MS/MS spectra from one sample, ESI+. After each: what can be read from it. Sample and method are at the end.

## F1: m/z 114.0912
60.0446 [527](C2H6NO+ loss of C4H6) 68.0496 [41](C4H6N+ loss of C2H6O) 72.9371 [40] 82.0650 [27](C5H8N+ loss of CH4O)
86.0712 [49] 90.9476 [11] 91.0573 [19] 96.0807 [59](C6H10N+ loss of H2O)
97.0886 [181] 114.0913 [999](C6H12NO+ precursor)
Interpretation: The ion is C6H12NO+. Retention 2.6 min.

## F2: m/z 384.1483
60.0447 [83](C2H6NO+) 67.9785 [28] 84.0443 [67](C4H6NO+) 98.0601 [36]
126.0550 [799](C6H8NO2+) 138.0550 [310](C7H8NO2+) 144.0656 [256](C6H10NO3+) 168.0655 [257](C8H10NO3+)
186.0759 [582](C8H12NO4+ loss of C6H14O7) 204.0866 [999](C8H14NO5+ loss of C6H12O6) 247.0827 [46]
Interpretation: [M+H]+ of C14H25NO11: Gal.beta.1-4GlcNAc, CC(=O)NC1C(O)OC(CO)C(OC2OC(CO)C(O)C(O)C2O)C1O, or an isomer much like it. Class: Organooxygen compounds. Retention 2.4 min.
Candidates for C14H25NO11 [M+H]+, with the chance of each: 0.27 Gal.beta.1-4GlcNAc, CC(=O)NC1C(O)OC(CO)C(OC2OC(CO)C(O)C(O)C2O)C1O; 0.14 Glycan Lacto-N-biose, CC(=O)NC1C(O)OC(CO)C(O)C1OC1OC(CO)C(O)C(O)C1O; 0.07 beta-Galp-(1->6)-GlcNAcp, CC(=O)NC1C(O)OC(COC2OC(CO)C(O)C(O)C2O)C(O)C1O; 0.03 beta-GalpNAc-(1->2)-Galp, CC(=O)NC1C(OC2C(O)OC(CO)C(O)C2O)OC(CO)C(O)C1O; 0.49 something else

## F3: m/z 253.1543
84.0808 [100](C5H10N+ loss of C8H11NO3) 84.9597 [28] 107.0491 [741](C7H7O+ loss of C6H14N2O2) 110.0712 [38]
129.1019 [28] 130.0862 [475](C6H12NO2+ loss of C7H9NO) 147.1127 [999](C6H15N2O2+ loss of C7H6O) 189.0209 [22]
235.1190 [34] 243.0034 [48] 253.1544 [103](C13H21N2O3+ precursor)
Interpretation: Ion C13H21N2O3+, likely [M+H]+ of C13H20N2O3; structure open. Class: Carboxylic acids and derivatives. Retention 2.7 min.
Candidates for C13H20N2O3 [M+H]+, with the chance of each: 0.36 2-amino-6-[(2-hydroxyphenyl)methylamino]hexanoic acid, NC(CCCCNCc1ccccc1O)C(=O)O; 0.08 6-amino-2-[(2-hydroxyphenyl)methylamino]hexanoic acid, NCCCCC(NCc1ccccc1O)C(=O)O; 0.05 NC(CCCCNCc1ccc(O)cc1)C(=O)O (in silico); 0.51 something else

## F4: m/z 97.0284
53.0025 [33](C3HO+ loss of C2H4O) 55.9347 [24] 69.0336 [706](C4H5O+ loss of CO) 97.0284 [999](C5H5O2+ precursor)
Interpretation: The ion is C5H5O2+. Retention 2.3 min.

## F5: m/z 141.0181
67.0180 [27] 69.0336 [66](C4H5O+ loss of C2O3) 85.0283 [38] 95.0127 [999](C5H3O2+ loss of CH2O2)
95.0603 [80] 97.0283 [61](C5H5O2+ loss of CO2) 113.0233 [48](C5H5O3+ loss of CO) 141.0181 [189](C6H5O4+ precursor)
Interpretation: The ion is C6H5O4+. Retention 2.4 min.

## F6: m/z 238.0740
84.0443 [126](C4H6NO+ loss of C4H10O4S) 88.0393 [701](C3H6NO2+ loss of C5H10O3S) 99.0443 [93](C5H7O2+ loss of C3H9NO3S) 103.0211 [438](C4H7OS+ loss of C4H9NO4)
120.0112 [73](C3H6NO2S+ loss of C5H10O3) 130.0499 [999](C5H8NO3+ loss of C3H8O2S) 149.0265 [318](C5H9O3S+ loss of C3H7NO2) 156.0480 [87](C7H10NOS+ loss of CH6O4)
164.0915 [86](C6H14NO4+ loss of C2H2OS) 174.0582 [484](C7H12NO2S+ loss of CH2O2 + H2O) 175.0427 [105](C7H11O3S+ loss of CH5NO2) 202.0534 [645](C8H12NO3S+ loss of 2 H2O)
203.0372 [342](C8H11O4S+ loss of H2O + NH3) 220.0645 [284](C8H14NO4S+ loss of H2O) 220.0997 [224] 220.1180 [155]
221.0481 [240](C8H13O5S+ loss of NH3) 238.0727 [255](C8H16NO5S+ precursor)
Interpretation: Ion C8H16NO5S+, likely [M+H]+ of C8H15NO5S; structure open. Class: Carboxylic acids and derivatives. Retention 2.7 min.

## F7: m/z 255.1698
84.0807 [107](C5H10N+ loss of C8H13NO3) 110.0716 [25] 114.0913 [999](C6H12NO+ loss of C7H11NO2) 126.0549 [104](C6H8NO2+ loss of C7H15NO)
130.0862 [99](C6H12NO2+ loss of C7H11NO)
Interpretation: Best ion formula, uncertain: C13H23N2O3+. This ion alone may not settle the call. Retention 2.6 min.

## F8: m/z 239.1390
81.0699 [22] 84.0807 [930](C5H10N+ loss of C7H9NO3) 89.0600 [23] 92.0821 [25]
110.0600 [658](C6H8NO+ loss of C6H11NO2) 130.0863 [816](C6H12NO2+ loss of C6H7NO) 170.0913 [21] 194.1174 [52](C11H16NO2+ loss of CH3NO)
221.0114 [39] 239.1386 [999](C12H19N2O3+ precursor)
Interpretation: Ion C12H19N2O3+, likely [M+H]+ of C12H18N2O3; structure open. Retention 2.4 min.
Candidates for C12H18N2O3 [M+H]+, with the chance of each: 0.14 2-amino-6-(2-methyl-4-oxopyridin-1-yl)hexanoic acid, Cc1cc(=O)ccn1CCCCC(N)C(=O)O; 0.03 NC(CCCCNc1ccc(O)cc1)C(=O)O (in silico); 0.83 something else

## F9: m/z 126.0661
55.0294 [63](C2H3N2+ loss of C3H5NO) 69.0448 [7](C3H5N2+ loss of C2H3NO) 70.0400 [34] 80.0496 [6]
83.0605 [6](C4H7N2+ loss of HNCO) 95.0239 [17](C4H3N2O+ loss of CH5N) 98.0349 [46](C3H4N3O+ loss of C2H4) 98.0600 [5]
99.0188 [6] 108.0444 [16] 109.0396 [67](C5H5N2O+ loss of NH3) 126.0662 [999](C5H8N3O+ precursor)
Interpretation: The ion is C5H8N3O+. Retention 2.6 min.

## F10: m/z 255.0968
61.0285 [21] 70.0654 [22] 73.0284 [131](C3H5O2+ loss of C8H10N2O3) 83.0490 [32]
92.0779 [23] 115.0385 [22](C5H7O3+ loss of C6H8N2O2) 123.0553 [999](C6H7N2O+ loss of C5H8O4) 130.0870 [22]
133.0494 [25](C5H9O4+ loss of C6H6N2O) 140.0818 [125] 156.0765 [47] 255.0997 [35](C11H15N2O5+ precursor)
Interpretation: Level 3: C11H15N2O5 | [M]+ | Nicotinamide riboside or isomer | NC(=O)c1ccc[n+](C2OC(CO)C(O)C2O)c1. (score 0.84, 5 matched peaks). Retention 2.4 min.

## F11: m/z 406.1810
60.0446 [54](C2H6NO+) 84.0443 [65](C4H6NO+) 116.0705 [225](C5H10NO2+) 126.0549 [531](C6H8NO2+)
138.0549 [102](C7H8NO2+) 144.0655 [127](C6H10NO3+) 168.0654 [43](C8H10NO3+) 185.0920 [53](C8H13N2O3+)
186.0760 [211](C8H12NO4+) 203.1025 [999](C8H15N2O4+) 204.0866 [367](C8H14NO5+)
Interpretation: Ion C16H28N3O9+, likely [M+H]+ of C16H27N3O9; structure open. Retention 2.6 min.
Candidates for C16H27N3O9 [M+H]+, with the chance of each: 0.21 CC(=O)NC1C(OCC(N)C(=O)N2CCCC2C(=O)O)OC(CO)C(O)C1O (in silico); 0.79 something else

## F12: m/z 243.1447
58.0653 [35](C3H8N+ loss of C7H11N3O3) 70.0651 [338](C4H8N+ loss of C6H11N3O3) 84.0807 [123](C5H10N+ loss of C5H9N3O3) 100.0757 [115](C5H10NO+ loss of C5H9N3O2)
100.0864 [23] 116.0705 [349](C5H10NO2+ loss of C5H9N3O) 128.0818 [723](C5H10N3O+ loss of C5H9NO2) 130.0863 [135]
169.1334 [298](C9H17N2O+ loss of CH2N2O2) 180.1016 [119] 180.1137 [155](C9H14N3O+ loss of CH5NO2) 198.1238 [81](C9H16N3O2+ loss of CH3NO)
225.1232 [23] 225.1362 [25] 226.1187 [60](C10H16N3O3+ loss of NH3) 243.1456 [999](C10H19N4O3+ precursor)
Interpretation: Ion C10H19N4O3+, likely [M+H]+ of C10H18N4O3; structure open. Retention 2.6 min.
Candidates for C10H18N4O3 [M+H]+, with the chance of each: 0.11 NC(CCCNc1ncc(CCO)[nH]1)C(=O)O (in silico); 0.03 Cc1c(O)nc(NCCCC(N)C(=O)O)n1C; 0.86 something else

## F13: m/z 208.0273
55.0546 [24] 98.0601 [203](C5H8NO+ loss of CH2O4S) 126.0549 [999](C6H8NO2+ loss of H2O3S) 190.0168 [640](C6H8NO4S+ loss of H2O)
208.0274 [301](C6H10NO5S+ precursor)
Interpretation: The ion is C6H10NO5S+. Class: Organic sulfonic acids and derivatives. Retention 2.5 min.

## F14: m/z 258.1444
84.0442 [60](C4H6NO+ loss of C7H14N2O3) 84.0807 [184](C5H10N+ loss of C6H10N2O4) 101.1074 [36](C5H13N2+ loss of C6H7NO4) 102.0549 [38](C4H8NO2+ loss of C7H12N2O2)
111.0916 [11] 129.0657 [12] 129.1022 [557](C6H13N2O+ loss of C5H7NO3) 130.0863 [98](C6H12NO2+ loss of C5H8N2O2)
147.1128 [115](C6H15N2O2+ loss of C5H5NO2) 157.0973 [71](C7H13N2O2+ loss of C4H7NO2) 178.0533 [29] 195.1127 [29](C10H15N2O2+ loss of CH5NO2)
213.1229 [17] 222.1235 [65](C11H16N3O2+ loss of 2 H2O) 240.1340 [147](C11H18N3O3+ loss of H2O) 241.1180 [43](C11H17N2O4+ loss of NH3)
258.1447 [999](C11H20N3O4+ precursor)
Interpretation: The ion is C11H20N3O4+. Retention 2.5 min.

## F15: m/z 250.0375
100.0392 [26](C4H6NO2+ loss of C4H6O4S) 112.0213 [26](C5H6NS+ loss of C3H6O6) 128.0341 [53](C5H6NO3+ loss of C3H6O3S) 140.0163 [55](C6H6NOS+ loss of C2H6O5)
146.0446 [35](C5H8NO4+ loss of C3H4O2S) 158.0268 [98](C6H8NO2S+ loss of C2H4O4) 186.0218 [999](C7H8NO3S+ loss of CH2O2 + H2O) 204.0323 [442](C7H10NO4S+ loss of CH2O2)
232.0271 [55](C8H10NO5S+ loss of H2O) 250.0376 [172](C8H12NO6S+ precursor)
Interpretation: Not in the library, but it fragments like a known compound (O=C(O)CCC(NC(CS)C(=O)O)C(=O)O) offset by -2.0157 = -H2. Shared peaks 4, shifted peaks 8. Ion C8H12NO6S+, neutral C8H11NO6S. Reads as two fewer hydrogens (one more ring or double bond). The link is tentative. Retention 2.6 min.

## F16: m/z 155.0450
56.0498 [27](C3H6N+ loss of C3HNO3) 67.0179 [13](C4H3O+ loss of C2H4N2O2) 68.0496 [128](C4H6N+ loss of C2HNO3) 69.0335 [23](C4H5O+ loss of C2H2N2O2)
69.9923 [7] 70.0652 [8] 84.0444 [302](C4H6NO+ loss of C2HNO2) 94.0288 [14](C5H4NO+ loss of CH3NO2)
96.0637 [15] 109.0396 [18](C5H5N2O+ loss of CH2O2) 110.0236 [32](C5H4NO2+ loss of CH3NO) 112.0392 [255](C5H6NO2+ loss of HNCO)
127.0502 [49](C5H7N2O2+ loss of CO) 128.0337 [13](C5H6NO3+ loss of HCN) 130.0499 [29] 137.0346 [12]
138.0184 [8] 155.0450 [999](C6H7N2O3+ precursor)
Interpretation: The ion is C6H7N2O3+. Retention 2.5 min.

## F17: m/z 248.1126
58.0656 [8](C3H8N+ dimethyliminium) 59.0728 [8] 60.0810 [150](C3H10N+ protonated trimethylamine) 85.0284 [346](C4H5O2+ acylcarnitine marker)
103.0388 [11] 144.1019 [68](C7H14NO2+ from *C(CC(=O)[O-])C[N+](C)(C)C) 166.0862 [8] 189.0392 [34]
204.1230 [73](C9H18NO4+ loss of CO2) 248.1126 [999](C10H18NO6+ precursor)
Interpretation: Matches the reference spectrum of Malonylcarnitine. Formula C10H17NO6, ion [M+H]+, structure C[N+](C)(C)CC(CC(=O)[O-])OC(=O)CC(=O)O. Shorthand CAR 3:1;O2. Isomers are not excluded. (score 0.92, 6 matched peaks). Retention 2.5 min.

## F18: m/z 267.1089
84.0442 [53](C4H6NO+ loss of C7H9N3O3) 110.0712 [361](C5H8N3+ loss of C6H7NO4) 156.0768 [469](C6H10N3O2+ loss of C5H5NO2) 166.0610 [80](C7H8N3O2+ loss of C4H7NO2)
176.0818 [143](C9H10N3O+ loss of C2H5NO3) 178.0535 [21] 204.0769 [71](C10H10N3O2+ loss of CH5NO2) 221.1031 [689](C10H13N4O2+ loss of CH2O2)
231.0871 [24] 249.0980 [999](C11H13N4O3+ loss of H2O) 267.1085 [558](C11H15N4O4+ precursor)
Interpretation: The ion is C11H15N4O4+. Retention 2.4 min.
Candidates, with the chance of each: 0.06 O=C1CCC(C(=O)NC(Cc2cnc[nH]2)C(=O)O)N1 as [M+H]+; 0.06 Glutamylhistidine, NC(CCC(=O)O)C(=O)NC(Cc1c[nH]cn1)C(=O)O as [M+H-H2O]+; 0.88 something else

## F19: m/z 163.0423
61.0109 [21] 69.0336 [999](C4H5O+ loss of C2H6O2S) 81.0335 [46](C5H5O+ loss of CH6O2S) 87.0263 [69](C4H7S+ loss of C2H4O3)
115.0213 [25] 117.0369 [47](C5H9OS+ loss of CH2O2) 133.0318 [154](C5H9O2S+ loss of CH2O) 135.0553 [53]
163.0405 [188](C6H11O3S+ precursor)
Interpretation: Best ion formula, uncertain: C6H11O3S+. Retention 2.5 min.

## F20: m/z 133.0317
53.0389 [31] 57.0338 [46](C3H5O+ loss of C2H4OS) 58.9953 [59](C2H3S+ loss of C3H6O2) 61.0109 [599](C2H5S+ loss of C3H4O2)
74.9899 [38] 75.0263 [43](C3H7S+ loss of C2H2O2) 77.0056 [32] 85.0106 [56](C4H5S+ loss of CH4O2)
85.0284 [129](C4H5O2+ loss of CH4S) 87.0263 [999](C4H7S+ loss of CH2O2) 91.0212 [30] 105.0005 [66](C3H5O2S+ loss of C2H4)
105.0368 [63](C4H9OS+ loss of CO) 133.0318 [569](C5H9O2S+ precursor)
Interpretation: The ion is C5H9O2S+. Retention 2.6 min.

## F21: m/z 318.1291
76.0393 [88](C2H6NO2+) 84.0441 [37] 86.0600 [160](C4H8NO+) 142.0500 [22]
169.0720 [74] 189.0870 [141](C7H13N2O4+ loss of C5H7NO3) 197.0920 [218](C9H13N2O3+ loss of C3H7NO4) 203.1496 [21]
225.0868 [999](C10H13N2O4+ loss of C2H7NO3) 300.1186 [61](C12H18N3O6+ loss of H2O)
Interpretation: Ion C12H20N3O7+, likely [M+H]+ of C12H19N3O7; structure open. Class: Carboxylic acids and derivatives. Retention 2.5 min.
Candidates for C12H19N3O7 [M+H]+, with the chance of each: 0.07 NC(CCC(=O)O)C(=O)N1CCC(O)C1C(=O)NCC(=O)O (in silico); 0.06 NC(CCC(=O)O)C(=O)N1CC(O)CC1C(=O)NCC(=O)O (in silico); 0.87 something else

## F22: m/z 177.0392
57.0337 [69](C3H5O+ loss of C3H4O5) 58.0289 [68] 69.0336 [76](C4H5O+ loss of C2H4O5) 73.0284 [62](C3H5O2+ loss of C3H4O4)
80.0494 [173] 85.0284 [392](C4H5O2+ loss of C2H4O4) 94.0652 [34] 95.0127 [999](C5H3O2+ loss of CH6O4)
97.0284 [83](C5H5O2+ loss of CH4O4) 98.0599 [97] 105.0005 [712] 113.0232 [171](C5H5O3+ loss of CH2O2 + H2O)
118.0650 [196] 120.0807 [89] 129.0183 [143](C5H5O4+ loss of CH4O2) 131.1012 [53]
141.0182 [308](C6H5O4+ loss of 2 H2O) 146.0600 [555]
Interpretation: Ion C6H9O6+, likely [M+H]+ of C6H8O6; structure open. Retention 2.4 min.
Candidates for C6H8O6 [M+H]+, with the chance of each: 0.46 Ascorbic acid, O=C1OC(C(O)CO)C(O)=C1O; 0.13 3,4,5-trihydroxy-2-(hydroxymethyl)-2,3-dihydropyran-6-one, O=C1OC(CO)C(O)C(O)=C1O; 0.05 2-hydroxy-2,5-bis(hydroxymethyl)oxolane-3,4-dione, O=C1C(=O)C(O)(CO)OC1CO; 0.36 something else

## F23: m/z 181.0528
55.0182 [33] 61.0109 [36] 61.0287 [59](C2H5O2+ loss of C4H8O2S) 65.0058 [84](CH5OS+ loss of C5H8O3)
69.0336 [999](C4H5O+ loss of C2H8O3S) 71.0492 [63](C4H7O+ loss of C2H6O3S) 75.0263 [74](C3H7S+ loss of C3H6O4) 81.0335 [56](C5H5O+ loss of CH8O3S)
87.0263 [62](C4H7S+ loss of C2H6O4) 97.0284 [25] 99.0441 [99](C5H7O2+ loss of CH6O2S) 103.0211 [31]
115.0212 [47](C5H7OS+ loss of CH6O3) 117.0368 [39] 133.0318 [270](C5H9O2S+ loss of CH4O2) 145.0319 [32]
163.0423 [298](C6H11O3S+ loss of H2O) 181.0532 [101](C6H13O4S+ precursor)
Interpretation: Ion C6H13O4S+, likely [M+H]+ of C6H12O4S; structure open. Retention 2.5 min.

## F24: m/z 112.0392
69.0448 [7] 70.0288 [10](C3H4NO+ loss of C2H2O) 95.0365 [142](C5H5NO+•) 112.0392 [999](C5H6NO2+ precursor)
Interpretation: The ion is C5H6NO2+. Retention 2.6 min.
Candidates for C5H5NO2 [M+H]+, with the chance of each: 0.14 1-oxidopyridin-1-ium-3-ol, [O-][n+]1cccc(O)c1; 0.05 [O-][n+]1ccc(O)cc1 (in silico); 0.05 N-pyran-4-ylidenehydroxylamine, ON=c1ccocc1; 0.76 something else

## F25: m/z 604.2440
60.0446 [45](C2H6NO+) 75.0441 [26] 84.0443 [39] 126.0549 [448](C6H8NO2+)
138.0549 [119](C7H8NO2+) 144.0654 [126](C6H10NO3+) 168.0655 [74](C8H10NO3+) 186.0760 [381](C8H12NO4+)
204.0866 [999](C8H14NO5+) 350.1442 [24] 366.1399 [31]
Interpretation: The ion is C23H42NO17+. Retention 2.6 min.

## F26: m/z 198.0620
57.0337 [19] 85.0283 [28] 86.0348 [725] 96.0443 [333]
103.0389 [212] 113.0344 [48](C4H5N2O2+ loss of C2H3N3O) 128.0453 [852](C4H6N3O2+ loss of C2H2N2O) 153.0406 [78](C5H5N4O2+ loss of CH3NO)
155.0562 [47](C5H7N4O2+ loss of HNCO) 156.0401 [38](C5H6N3O3+ loss of CH2N2) 170.0671 [830](C5H8N5O2+ loss of CO) 198.0618 [999](C6H8N5O3+ precursor)
Interpretation: Ion C6H8N5O3+, likely [M+H]+ of C6H7N5O3; structure open. Retention 2.4 min.
Candidates for C6H7N5O3 [M+H]+, with the chance of each: 0.05 CN1C(=O)NC(=O)C12N=C(N)NC2=O; 0.05 CN1C(=O)NC2=NNC=NC2(O)C1=O; 0.90 something else

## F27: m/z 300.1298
151.0614 [480](C6H7N4O+ loss of C5H11NO4) 168.0879 [999](C6H10N5O+ loss of C5H8O4) 243.0971 [21] 283.1031 [65](C11H15N4O5+ loss of NH3)
300.1301 [471](C11H18N5O5+ precursor)
Interpretation: Ion C11H18N5O5+, likely [M+H]+ of C11H17N5O5; structure open. Retention 2.3 min.
Candidates for C11H17N5O5 [M+H]+, with the chance of each: 0.08 CN1CN(C2OC(CO)C(O)C2O)c2nc(N)[nH]c(=O)c21; 0.06 CC1(N)N=C2C(=NCN2C2OC(CO)C(O)C2O)C(=O)N1; 0.05 NC1=NC(O)CNc2c1ncn2C1OC(CO)C(O)C1O; 0.81 something else

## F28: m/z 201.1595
60.0810 [37] 83.0490 [33] 98.9841 [20] 100.0756 [198](C5H10NO+ loss of C5H11NO)
127.0152 [20] 142.0862 [999](C7H12NO2+ loss of C3H9N) 201.1596 [613](C10H21N2O2+ precursor)
Interpretation: The ion is C10H21N2O2+. Retention 2.4 min.
Candidates for C10H21N2O2 [M]+, with the chance of each: 0.14 CC(=O)CC(C[N+](C)(C)C)NC(C)=O (in silico); 0.05 CC(=O)NC(=O)CCCC[N+](C)(C)C (in silico); 0.81 something else

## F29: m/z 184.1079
71.0604 [240](C3H7N2+ loss of C5H7NO2) 84.0443 [6] 84.0806 [8] 86.0600 [68](C4H8NO+ loss of C4H6N2O)
97.0760 [5] 114.0547 [10](C5H8NO2+ loss of C3H6N2) 122.0600 [9] 125.0709 [208](C6H9N2O+ loss of C2H5NO)
138.1025 [5] 156.0883 [8] 156.1131 [189](C7H14N3O+ loss of CO) 166.0502 [5]
166.0746 [10] 167.1010 [6] 184.1080 [999](C8H14N3O2+ precursor)
Interpretation: Ion C8H14N3O2+, likely [M+H]+ of C8H13N3O2; structure open. Retention 2.6 min.

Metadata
Organism or sample type: Homo sapiens
Preparation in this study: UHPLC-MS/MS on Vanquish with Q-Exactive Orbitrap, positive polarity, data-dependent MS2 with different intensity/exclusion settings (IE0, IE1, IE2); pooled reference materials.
Sample: method: LC-MS/MS positive, data-dependent MS2 setting IE0; material: urine; treatment: smokers
Project: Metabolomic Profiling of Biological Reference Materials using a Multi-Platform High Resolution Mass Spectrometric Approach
Keywords: Metabolomics, Biofluid
